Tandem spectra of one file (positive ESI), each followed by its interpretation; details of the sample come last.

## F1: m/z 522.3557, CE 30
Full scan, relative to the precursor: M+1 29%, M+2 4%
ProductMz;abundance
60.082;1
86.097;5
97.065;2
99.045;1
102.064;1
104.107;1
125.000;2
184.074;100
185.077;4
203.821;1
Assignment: Ion formula C26H53NO7P+; adduct and structure open. Class: Glycerophospholipids. tR 819 s.
Peak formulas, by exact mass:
  86.097 C5H12N+
  184.074 C5H15NO4P+

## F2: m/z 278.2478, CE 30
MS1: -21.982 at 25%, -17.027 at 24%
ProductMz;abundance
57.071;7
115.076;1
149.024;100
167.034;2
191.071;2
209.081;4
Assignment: Unknown. tR 836 s.

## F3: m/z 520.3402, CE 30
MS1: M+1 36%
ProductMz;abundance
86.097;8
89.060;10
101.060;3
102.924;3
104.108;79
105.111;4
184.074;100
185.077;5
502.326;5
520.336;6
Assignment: Lipid: LPC 18:2 (C26H50NO7P, [M+H]+). Double-bond position and branching are not determined. tR 693 s.
Peak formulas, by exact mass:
  86.097 C5H12N+
  104.108 C5H14NO+
  184.074 C5H15NO4P+
  520.336 precursor

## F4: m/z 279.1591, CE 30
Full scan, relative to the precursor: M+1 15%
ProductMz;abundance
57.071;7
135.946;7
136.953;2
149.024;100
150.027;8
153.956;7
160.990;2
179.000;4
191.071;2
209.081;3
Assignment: Ion C16H23O4+, likely [M+H]+ of C16H22O4; structure open. tR 1034 s.
Possible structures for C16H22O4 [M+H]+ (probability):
  Dibutyl phthalate, CCCCOC(=O)c1ccccc1C(=O)OCCCC 0.30
  Diisobutyl phthalate, CC(C)COC(=O)c1ccccc1C(=O)OCC(C)C 0.09
  none of these 0.61
Peak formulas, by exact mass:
  57.071 C4H9+
  149.024 C8H5O3+ (loss of C8H18O)

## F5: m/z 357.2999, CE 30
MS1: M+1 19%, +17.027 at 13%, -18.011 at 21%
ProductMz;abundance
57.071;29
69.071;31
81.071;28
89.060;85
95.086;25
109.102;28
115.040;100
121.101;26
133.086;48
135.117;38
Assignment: Ion C21H41O4+, likely [M+H]+ of C21H40O4; structure open. tR 747 s.
Peak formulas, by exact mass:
  57.071 C4H9+
  69.071 C5H9+
  81.071 C6H9+
  95.086 C7H11+
  109.102 C8H13+
  115.040 C5H7O3+
  121.101 C9H13+
  135.117 C10H15+

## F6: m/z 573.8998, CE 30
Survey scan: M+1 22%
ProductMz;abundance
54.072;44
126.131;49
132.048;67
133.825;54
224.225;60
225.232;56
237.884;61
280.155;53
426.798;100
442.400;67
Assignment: Unassigned. tR 897 s.

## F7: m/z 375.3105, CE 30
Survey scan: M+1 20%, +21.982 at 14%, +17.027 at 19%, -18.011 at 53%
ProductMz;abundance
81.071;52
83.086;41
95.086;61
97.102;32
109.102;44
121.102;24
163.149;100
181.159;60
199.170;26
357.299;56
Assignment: Ion C21H43O5+, likely [M+H]+ of C21H42O5; structure open. tR 873 s.
Peak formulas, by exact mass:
  81.071 C6H9+
  83.086 C6H11+
  95.086 C7H11+
  97.102 C7H13+
  109.102 C8H13+
  121.102 C9H13+
  163.149 C12H19+
  181.159 C12H21O+ (loss of C9H22O4)
  199.170 C12H23O2+ (loss of C9H20O3)

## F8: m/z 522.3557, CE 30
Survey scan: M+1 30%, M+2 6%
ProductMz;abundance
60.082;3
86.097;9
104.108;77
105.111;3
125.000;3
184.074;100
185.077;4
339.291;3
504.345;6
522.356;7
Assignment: Fragments are those of a lysophosphatidylcholine. Mass fits LPC 18:1, C26H52NO7P, as [M+H]+. The chain is known only by its carbons and double bonds. tR 871 s.
Peak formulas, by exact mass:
  86.097 C5H12N+
  104.108 C5H14NO+
  184.074 C5H15NO4P+
  504.345 C26H51NO6P+ (loss of H2O)
  522.356 precursor

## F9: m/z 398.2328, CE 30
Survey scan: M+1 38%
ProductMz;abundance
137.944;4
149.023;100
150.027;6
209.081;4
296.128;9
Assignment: Ion formula C24H32NO4+; adduct and structure open. Class: Benzene and substituted derivatives. tR 684 s.
Peak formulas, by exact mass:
  149.023 C8H5O3+
  296.128 C18H18NO3+ (loss of C6H14O)

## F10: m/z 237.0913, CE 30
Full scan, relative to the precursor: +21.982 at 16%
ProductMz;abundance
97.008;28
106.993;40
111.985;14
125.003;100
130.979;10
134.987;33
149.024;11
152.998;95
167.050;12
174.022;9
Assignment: Unassigned. tR 769 s.

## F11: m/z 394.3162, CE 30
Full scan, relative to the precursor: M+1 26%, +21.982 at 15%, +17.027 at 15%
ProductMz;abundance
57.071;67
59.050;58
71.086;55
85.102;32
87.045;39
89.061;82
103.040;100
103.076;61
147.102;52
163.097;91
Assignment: Ion C20H44NO6+, likely [M+NH4]+ of C20H40O6; structure open. tR 775 s.
Possible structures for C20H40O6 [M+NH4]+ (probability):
  2-[2-[2-(2-dodecoxyethoxy)ethoxy]ethoxy]acetic acid, CCCCCCCCCCCCOCCOCCOCCOCC(=O)O 0.44
  none of these 0.56
Peak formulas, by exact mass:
  57.071 C4H9+
  59.050 C3H7O+
  71.086 C5H11+
  85.102 C6H13+
  87.045 C4H7O2+
  89.061 C4H9O2+
  103.040 C4H7O3+
  103.076 C5H11O2+
  147.102 C7H15O3+
  163.097 C7H15O4+

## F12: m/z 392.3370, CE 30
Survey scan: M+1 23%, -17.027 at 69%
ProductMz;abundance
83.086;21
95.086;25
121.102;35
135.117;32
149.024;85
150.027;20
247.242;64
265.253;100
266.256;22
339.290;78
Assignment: Lipid MG 18:0;O (C21H42O5, [M+NH4]+); chains and positions are not fixed. tR 663 s.
Peak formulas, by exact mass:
  83.086 C6H11+
  95.086 C7H11+
  121.102 C9H13+
  135.117 C10H15+
  247.242 C18H31+ (loss of C3H15NO5)
  265.253 C18H33O+ (loss of C3H13NO4)
  339.290 C21H39O3+ (loss of 2 H2O + NH3)

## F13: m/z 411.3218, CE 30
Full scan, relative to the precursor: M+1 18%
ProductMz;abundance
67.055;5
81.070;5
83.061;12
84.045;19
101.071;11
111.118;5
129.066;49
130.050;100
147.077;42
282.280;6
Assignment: Ion C23H43N2O4+, likely [M+H]+ of C23H42N2O4; structure open. Class: Carboxylic acids and derivatives. tR 885 s.
Peak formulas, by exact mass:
  67.055 C5H7+
  81.070 C6H9+
  83.061 C4H7N2+
  84.045 C4H6NO+
  101.071 C4H9N2O+
  111.118 C8H15+
  129.066 C5H9N2O2+
  130.050 C5H8NO3+
  147.077 C5H11N2O3+
  282.280 C18H36NO+ (loss of C5H7NO3)

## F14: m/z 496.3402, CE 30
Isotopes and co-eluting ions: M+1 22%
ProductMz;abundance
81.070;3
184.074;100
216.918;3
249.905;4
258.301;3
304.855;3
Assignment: Ion formula C24H51NO7P+; adduct and structure open. Class: Glycerophospholipids. tR 757 s.
Peak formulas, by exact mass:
  184.074 C5H15NO4P+

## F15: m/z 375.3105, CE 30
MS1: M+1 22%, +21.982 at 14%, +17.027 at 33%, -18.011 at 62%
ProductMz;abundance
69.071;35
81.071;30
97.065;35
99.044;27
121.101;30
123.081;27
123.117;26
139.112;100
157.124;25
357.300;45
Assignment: Ion C21H43O5+, likely [M+H]+ of C21H42O5; structure open. tR 907 s.
Peak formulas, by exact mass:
  69.071 C5H9+
  81.071 C6H9+
  97.065 C6H9O+
  99.044 C5H7O2+
  121.101 C9H13+
  123.081 C8H11O+
  123.117 C9H15+
  139.112 C9H15O+
  157.124 C9H17O2+
  357.300 C21H41O4+ (loss of H2O)

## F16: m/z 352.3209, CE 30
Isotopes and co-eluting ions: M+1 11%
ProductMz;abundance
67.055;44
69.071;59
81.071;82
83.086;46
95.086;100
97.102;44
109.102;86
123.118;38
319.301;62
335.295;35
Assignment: Ion formula C22H42NO2+; adduct and structure open. Class: Fatty Acyls. tR 853 s.
Peak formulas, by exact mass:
  67.055 C5H7+
  69.071 C5H9+
  81.071 C6H9+
  83.086 C6H11+
  95.086 C7H11+
  97.102 C7H13+
  109.102 C8H13+
  123.118 C9H15+
  335.295 C22H39O2+ (loss of NH3)

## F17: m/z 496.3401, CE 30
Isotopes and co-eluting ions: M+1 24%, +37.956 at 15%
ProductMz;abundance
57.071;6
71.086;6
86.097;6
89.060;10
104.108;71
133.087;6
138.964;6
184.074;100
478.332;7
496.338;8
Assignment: Lipid: LPC 16:0 (C24H50NO7P, [M+H]+). tR 815 s.
Peak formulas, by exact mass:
  57.071 C4H9+
  71.086 C5H11+
  86.097 C5H12N+
  104.108 C5H14NO+
  184.074 C5H15NO4P+
  496.338 precursor

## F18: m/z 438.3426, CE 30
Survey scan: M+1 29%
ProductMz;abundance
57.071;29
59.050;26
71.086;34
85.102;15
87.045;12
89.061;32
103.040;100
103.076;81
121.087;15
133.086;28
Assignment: Ion C22H48NO7+, likely [M+NH4]+ of C22H44O7; structure open. tR 771 s.
Possible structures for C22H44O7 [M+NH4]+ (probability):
  3,6,9,12,15-Pentaoxaheptacosanoicacid, CCCCCCCCCCCCOCCOCCOCCOCCOCC(=O)O 0.49
  none of these 0.51
Peak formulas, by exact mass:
  57.071 C4H9+
  59.050 C3H7O+
  71.086 C5H11+
  85.102 C6H13+
  87.045 C4H7O2+
  89.061 C4H9O2+
  103.040 C4H7O3+
  103.076 C5H11O2+
  121.087 C5H13O3+
  133.086 C6H13O3+

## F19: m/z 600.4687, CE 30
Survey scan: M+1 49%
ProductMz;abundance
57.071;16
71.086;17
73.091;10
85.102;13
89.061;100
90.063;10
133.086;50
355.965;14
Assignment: [M+NH4]+ of C30H62O10: Polidocanol, CCCCCCCCCCCCOCCOCCOCCOCCOCCOCCOCCOCCOCCO, or an isomer much like it. Class: Organooxygen compounds. tR 771 s.
Possible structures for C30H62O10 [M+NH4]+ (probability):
  Polidocanol, CCCCCCCCCCCCOCCOCCOCCOCCOCCOCCOCCOCCOCCO 0.91
  none of these 0.09
Peak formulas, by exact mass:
  57.071 C4H9+
  71.086 C5H11+
  85.102 C6H13+
  89.061 C4H9O2+
  133.086 C6H13O3+

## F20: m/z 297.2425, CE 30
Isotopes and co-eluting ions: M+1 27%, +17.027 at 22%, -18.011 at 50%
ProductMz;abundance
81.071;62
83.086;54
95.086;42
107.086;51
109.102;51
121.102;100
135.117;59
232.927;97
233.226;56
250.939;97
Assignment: Ion formula C18H33O3+; adduct and structure open. tR 689 s.
Peak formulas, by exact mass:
  81.071 C6H9+
  83.086 C6H11+
  95.086 C7H11+
  107.086 C8H11+ (loss of C10H22O3)
  109.102 C8H13+ (loss of C10H20O3)
  121.102 C9H13+ (loss of C9H20O3)
  135.117 C10H15+ (loss of C8H18O3)
  233.226 C17H29+ (loss of CH2O2 + H2O)

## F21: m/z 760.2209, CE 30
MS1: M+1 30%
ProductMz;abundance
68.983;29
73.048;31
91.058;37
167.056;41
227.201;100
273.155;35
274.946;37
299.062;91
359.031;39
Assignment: Unknown. tR 678 s.

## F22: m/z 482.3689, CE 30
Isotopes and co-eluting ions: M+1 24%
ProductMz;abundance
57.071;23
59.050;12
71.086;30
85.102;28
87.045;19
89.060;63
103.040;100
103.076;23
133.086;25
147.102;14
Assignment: Ion C24H52NO8+, likely [M+NH4]+ of C24H48O8; structure open. tR 763 s.
Possible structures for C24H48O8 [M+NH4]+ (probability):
  3,6,9,12,15,18-Hexaoxatriacontanoic acid, CCCCCCCCCCCCOCCOCCOCCOCCOCCOCC(=O)O 0.24
  CCCCCCCCOCCOCCOCCOCCOCCOCC(=O)OC(C)(C)C 0.07
  none of these 0.69
Peak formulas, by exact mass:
  57.071 C4H9+
  59.050 C3H7O+
  71.086 C5H11+
  85.102 C6H13+
  87.045 C4H7O2+
  89.060 C4H9O2+
  103.040 C4H7O3+
  103.076 C5H11O2+
  133.086 C6H13O3+
  147.102 C7H15O3+

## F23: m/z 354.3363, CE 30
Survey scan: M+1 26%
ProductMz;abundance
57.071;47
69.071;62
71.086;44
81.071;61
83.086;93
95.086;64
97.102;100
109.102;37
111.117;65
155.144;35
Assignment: Ion formula C22H44NO2+; adduct and structure open. tR 1009 s.
Peak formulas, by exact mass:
  57.071 C4H9+
  69.071 C5H9+
  71.086 C5H11+
  81.071 C6H9+
  83.086 C6H11+
  95.086 C7H11+
  97.102 C7H13+
  109.102 C8H13+
  111.117 C8H15+
  155.144 C10H19O+ (loss of C12H25NO)

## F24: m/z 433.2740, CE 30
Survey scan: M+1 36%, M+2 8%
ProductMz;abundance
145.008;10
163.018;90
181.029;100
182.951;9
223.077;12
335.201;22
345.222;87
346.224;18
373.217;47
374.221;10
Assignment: Formula only (level 4): ion C29H37O3+; adduct uncertain. tR 819 s.
Peak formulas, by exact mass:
  223.077 C15H11O2+
  335.201 C23H27O2+ (loss of C6H10O)
  345.222 C25H29O+ (loss of C4H8O2)
  373.217 C26H29O2+ (loss of C3H8O)

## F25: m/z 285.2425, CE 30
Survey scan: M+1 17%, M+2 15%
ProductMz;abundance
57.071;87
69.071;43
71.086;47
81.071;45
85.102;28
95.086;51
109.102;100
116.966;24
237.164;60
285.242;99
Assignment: Ion formula C17H33O3+; adduct and structure open. tR 821 s.
Peak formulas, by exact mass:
  57.071 C4H9+
  69.071 C5H9+
  71.086 C5H11+
  81.071 C6H9+
  85.102 C6H13+
  95.086 C7H11+ (loss of C10H22O3)
  109.102 C8H13+ (loss of C9H20O3)
  285.242 precursor

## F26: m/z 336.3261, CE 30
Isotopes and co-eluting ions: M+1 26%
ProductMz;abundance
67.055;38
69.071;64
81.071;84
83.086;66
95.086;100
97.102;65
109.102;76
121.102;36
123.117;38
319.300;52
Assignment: Ion C22H42NO+, likely [M+H]+ of C22H41NO; structure open. tR 852 s.
Peak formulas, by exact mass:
  67.055 C5H7+
  69.071 C5H9+
  81.071 C6H9+
  83.086 C6H11+
  95.086 C7H11+
  97.102 C7H13+
  109.102 C8H13+
  121.102 C9H13+
  123.117 C9H15+
  319.300 C22H39O+ (loss of NH3)

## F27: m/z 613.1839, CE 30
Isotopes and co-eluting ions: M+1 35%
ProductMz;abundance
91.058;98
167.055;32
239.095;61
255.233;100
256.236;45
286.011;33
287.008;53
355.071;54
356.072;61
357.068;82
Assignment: Not annotated. tR 972 s.

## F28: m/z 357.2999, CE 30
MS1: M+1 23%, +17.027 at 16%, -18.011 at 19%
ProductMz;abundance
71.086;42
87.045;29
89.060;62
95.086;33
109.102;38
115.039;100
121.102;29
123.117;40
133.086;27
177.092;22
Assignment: Ion C21H41O4+, likely [M+H]+ of C21H40O4; structure open. tR 705 s.
Possible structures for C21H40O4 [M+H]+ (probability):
  5-hexadecoxy-5-oxopentanoic acid, CCCCCCCCCCCCCCCCOC(=O)CCCC(=O)O 0.13
  none of these 0.87
Peak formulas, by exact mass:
  71.086 C5H11+
  87.045 C4H7O2+
  95.086 C7H11+
  109.102 C8H13+
  115.039 C5H7O3+
  121.102 C9H13+
  123.117 C9H15+

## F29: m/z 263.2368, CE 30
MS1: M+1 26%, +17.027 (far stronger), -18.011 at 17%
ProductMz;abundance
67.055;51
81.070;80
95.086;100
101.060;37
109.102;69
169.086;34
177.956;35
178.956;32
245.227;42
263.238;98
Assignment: Ion formula C18H31O+; adduct and structure open. tR 889 s.
Peak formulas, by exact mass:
  67.055 C5H7+ (loss of C13H24O)
  81.070 C6H9+ (loss of C12H22O)
  95.086 C7H11+ (loss of C11H20O)
  109.102 C8H13+ (loss of C10H18O)
  245.227 C18H29+ (loss of H2O)
  263.238 precursor

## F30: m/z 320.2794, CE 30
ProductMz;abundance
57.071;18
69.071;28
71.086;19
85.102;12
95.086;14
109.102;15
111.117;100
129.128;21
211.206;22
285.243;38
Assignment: Ion C17H38NO4+, likely [M+NH4]+ of C17H34O4; structure open. tR 825 s.
Peak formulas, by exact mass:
  57.071 C4H9+
  69.071 C5H9+
  71.086 C5H11+
  85.102 C6H13+
  95.086 C7H11+
  109.102 C8H13+
  111.117 C8H15+
  129.128 C8H17O+ (loss of C9H21NO3)
  211.206 C14H27O+ (loss of C3H11NO3)
  285.243 C17H33O3+ (loss of H2O + NH3)

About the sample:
Organism listed for the study: Reticulitermes speratus
MS platform: Q Exactive
Sample: organism: Reticulitermes speratus; tissue: King food; isolate: KF_MT552
